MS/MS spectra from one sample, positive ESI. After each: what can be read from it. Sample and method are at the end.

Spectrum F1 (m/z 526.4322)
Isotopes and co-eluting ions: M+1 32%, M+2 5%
(89.0605, 1.00)
(327.2022, 0.67)
(133.0863, 0.62)
(88.1129, 0.17)
(177.1126, 0.17)
(301.7859, 0.11)
(102.1288, 0.10)
(363.7446, 0.08)
(223.2076, 0.07) "C15H27O+"
Annotation: Ion C27H60NO8+, likely [M+NH4]+ of C27H56O8; structure open. Likely class: Organooxygen compounds. Confidence 0.96. tR 757 s. CE 40.
Candidates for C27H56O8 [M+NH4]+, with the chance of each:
- CCCCCCCCCCCCCOCCOCCOCCOCCOCCOCCOCCO (0.19)
- CCCCCCCCCCCC(C)OCCOCCOCCOCCOCCOCCOCCO (in silico) (0.10)
- something else (0.71)

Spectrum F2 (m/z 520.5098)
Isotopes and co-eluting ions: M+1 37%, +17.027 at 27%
(264.2688, 1.00)
(520.5100, 0.95) "C34H66NO2+ precursor"
(502.4984, 0.66)
(280.2640, 0.35)
(67.0552, 0.33) "C5H7+"
(102.1283, 0.29) "C6H16N+"
(69.0708, 0.26) "C5H9+"
(55.0552, 0.24) "C4H7+"
(79.0550, 0.23) "C6H7+"
(81.0707, 0.19) "C6H9+"
(93.0706, 0.18) "C7H9+"
(82.0659, 0.18) "C5H8N+"
(95.0864, 0.18) "C7H11+"
(83.0864, 0.17) "C6H11+"
(57.0708, 0.16) "C4H9+"
(282.2795, 0.11)
(121.1020, 0.10) "C9H13+"
(301.7806, 0.10)
(107.0863, 0.08) "C8H11+"
(97.1022, 0.08) "C7H13+"
(71.0864, 0.07) "C5H11+"
(96.0817, 0.07) "C6H10N+"
Annotation: Fragments are those of a ceramide. Mass fits Cer 18:1;O2/16:0, C34H67NO3, as [M+H-H2O]+. Double-bond positions are not determined. tR 759 s. CE 40.

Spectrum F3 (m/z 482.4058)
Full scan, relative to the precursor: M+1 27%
(89.0605, 1.00)
(283.1755, 0.97)
(133.0865, 0.50)
(88.1131, 0.31)
(177.1134, 0.24)
(102.1289, 0.14)
(301.7911, 0.14)
(113.0606, 0.12) "C6H9O2+"
(301.3705, 0.08)
(56.9381, 0.06)
(56.9991, 0.06)
Annotation: Composition C25H56NO7+; not identified further. Likely class: Organooxygen compounds. Confidence 0.98. tR 758 s. CE 40.

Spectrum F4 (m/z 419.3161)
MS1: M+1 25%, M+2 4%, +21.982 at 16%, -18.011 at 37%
(107.0498, 1.00) "C7H7O+"
(71.0865, 0.25) "C5H11+"
(57.0708, 0.18) "C4H9+"
(149.0237, 0.17) "C8H5O3+"
(85.1020, 0.13) "C6H13+"
(149.0597, 0.11)
(88.1129, 0.09)
(121.0655, 0.04) "C8H9O+"
(301.8064, 0.04)
(113.0599, 0.03)
(102.1288, 0.03)
(232.0917, 0.03)
(64.8848, 0.03)
(249.9888, 0.02)
(154.8759, 0.02)
Annotation: Ion C26H43O4+, likely [M+H]+ of C26H42O4; structure open. Confidence 0.96. tR 755 s. CE 40.

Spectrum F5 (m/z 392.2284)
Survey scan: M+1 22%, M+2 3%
(113.0603, 1.00) "C6H9O2+"
(69.0344, 0.10) "C4H5O+"
(149.0235, 0.04) "C8H5O3+"
(150.0268, 0.02)
(301.7822, 0.02)
Annotation: Ion C18H34NO8+, likely [M+NH4]+ of C18H30O8; structure open. Confidence 0.98. tR 751 s. CE 40.
Candidates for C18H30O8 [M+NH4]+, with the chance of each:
- C=C(C)C(=O)OCCOCCOCCOCCOCCOC(=O)C(=C)C (0.53)
- something else (0.47)

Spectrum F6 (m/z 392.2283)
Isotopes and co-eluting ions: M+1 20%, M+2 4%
(113.0603, 1.00) "C6H9O2+"
(69.0344, 0.12) "C4H5O+"
(149.0235, 0.04) "C8H5O3+"
(150.0277, 0.02)
(301.8120, 0.01)
Annotation: Ion C18H34NO8+, likely [M+NH4]+ of C18H30O8; structure open. Confidence 0.98. tR 756 s. CE 40.
Candidates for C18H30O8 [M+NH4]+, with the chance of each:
- C=C(C)C(=O)OCCOCCOCCOCCOCCOC(=O)C(=C)C (0.53)
- something else (0.47)

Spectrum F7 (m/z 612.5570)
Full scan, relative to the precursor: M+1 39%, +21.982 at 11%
(577.5211, 1.00) "C37H69O4+ (H2O + NH3 lost)"
(339.2899, 0.47)
(81.0709, 0.43) "C6H9+"
(57.0710, 0.41) "C4H9+"
(313.2735, 0.40)
(69.0709, 0.39) "C5H9+"
(55.0554, 0.36) "C4H7+"
(71.0864, 0.36) "C5H11+"
(83.0864, 0.35) "C6H11+"
(95.0866, 0.34) "C7H11+"
(109.1015, 0.27) "C8H13+"
(341.3038, 0.26)
(301.7750, 0.26)
(67.0553, 0.26) "C5H7+"
(301.8156, 0.24)
(102.1288, 0.20)
(311.2592, 0.17) "C19H35O3+"
(93.0705, 0.17) "C7H9+"
(57.0345, 0.17) "C3H5O+"
(97.1021, 0.16) "C7H13+"
(274.0395, 0.14)
(454.8074, 0.14)
Annotation: Best ion formula, uncertain: C37H74NO5+. tR 752 s. CE 40.

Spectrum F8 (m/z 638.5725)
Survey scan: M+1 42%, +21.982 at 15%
(102.1284, 1.00)
(339.2901, 0.20)
(603.5336, 0.17)
(60.0817, 0.10)
(67.0551, 0.08) "C5H7+"
(69.0707, 0.08) "C5H9+"
(95.0865, 0.08) "C7H11+"
(81.0706, 0.08) "C6H9+"
(55.0552, 0.06) "C4H7+"
(282.2801, 0.06) "C18H36NO+"
(83.0864, 0.06) "C6H11+"
(74.0974, 0.05)
(57.0708, 0.04) "C4H9+"
(97.1017, 0.03)
(341.3055, 0.03)
(121.1019, 0.03)
(301.7873, 0.03)
(109.1018, 0.03)
(107.0861, 0.03)
(88.1127, 0.03)
(79.0550, 0.03)
(57.0347, 0.02)
Annotation: Composition C39H76NO5+; not identified further. Likely class: Glycerolipids. Confidence 1.00. tR 756 s. CE 40.

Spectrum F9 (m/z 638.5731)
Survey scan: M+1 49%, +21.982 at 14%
(102.1285, 1.00)
(339.2898, 0.18)
(603.5362, 0.17)
(60.0818, 0.11)
(95.0863, 0.08) "C7H11+"
(69.0708, 0.08) "C5H9+"
(67.0553, 0.06) "C5H7+"
(55.0553, 0.06) "C4H7+"
(282.2794, 0.06)
(81.0710, 0.05) "C6H9+"
(83.0865, 0.05) "C6H11+"
(57.0710, 0.04)
(301.7895, 0.03)
(74.0974, 0.03)
(341.3047, 0.03)
(109.1022, 0.03)
(97.1020, 0.03)
(88.1132, 0.02)
(135.1172, 0.02)
(121.1016, 0.02)
(57.0348, 0.02)
(79.0552, 0.02)
Annotation: Composition C39H76NO5+; not identified further. Likely class: Glycerolipids. Confidence 1.00. tR 751 s. CE 40.

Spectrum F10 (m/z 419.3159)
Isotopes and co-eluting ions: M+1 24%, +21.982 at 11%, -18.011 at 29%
(107.0498, 1.00) "C7H7O+"
(71.0864, 0.23) "C5H11+"
(149.0234, 0.18) "C8H5O3+"
(57.0709, 0.15) "C4H9+"
(85.1018, 0.14) "C6H13+"
(149.0600, 0.10) "C9H9O2+"
(88.1130, 0.09)
(121.0651, 0.07) "C8H9O+"
(301.8062, 0.06)
(215.8058, 0.03)
(89.1162, 0.03)
(67.9903, 0.02)
Annotation: Ion C26H43O4+, likely [M+H]+ of C26H42O4; structure open. Confidence 0.97. tR 759 s. CE 40.

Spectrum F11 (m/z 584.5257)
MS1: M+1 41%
(89.0605, 1.00)
(549.4890, 0.69)
(313.2734, 0.51)
(301.8080, 0.42)
(57.0708, 0.36) "C4H9+"
(133.0861, 0.36)
(311.2589, 0.35)
(88.1130, 0.33)
(69.0711, 0.26) "C5H9+"
(55.0552, 0.26) "C4H7+"
(301.7721, 0.25)
(71.0866, 0.24) "C5H11+"
(177.1132, 0.22)
(102.1286, 0.17)
(61.9518, 0.15)
Annotation: Composition C35H70NO5+; not identified further. Likely class: Glycerolipids. Confidence 1.00. tR 758 s. CE 40.

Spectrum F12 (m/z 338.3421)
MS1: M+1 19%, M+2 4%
(338.3423, 1.00) "C22H44NO+ precursor"
(69.0708, 0.47) "C5H9+"
(57.0710, 0.47) "C4H9+"
(83.0865, 0.39) "C6H11+"
(55.0553, 0.39) "C4H7+"
(97.1022, 0.30) "C7H13+"
(321.3158, 0.30)
(81.0710, 0.23) "C6H9+"
(71.0865, 0.20) "C5H11+"
(95.0867, 0.20) "C7H11+"
(301.8071, 0.18)
(303.3068, 0.18) "C22H39+ (H2O + NH3 lost)"
(97.0657, 0.14) "C6H9O+"
(109.1018, 0.12) "C8H13+"
(85.1025, 0.12) "C6H13+"
(59.0504, 0.10) "C3H7O+"
(67.0553, 0.10) "C5H7+"
(61.9896, 0.09)
(65.9305, 0.09)
Annotation: Composition C22H44NO+; not identified further. Confidence 1.00. tR 752 s. CE 40.

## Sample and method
Species: Homo sapiens
MS platform: Thermo Q Exactive HF hybrid Orbitrap
Study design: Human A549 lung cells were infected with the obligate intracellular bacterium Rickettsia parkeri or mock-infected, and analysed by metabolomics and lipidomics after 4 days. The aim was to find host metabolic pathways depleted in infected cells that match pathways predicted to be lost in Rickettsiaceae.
Material: A549 cells
Time: 4 days
Treatment: mock infection (DMEM only)
Strain: A549
Data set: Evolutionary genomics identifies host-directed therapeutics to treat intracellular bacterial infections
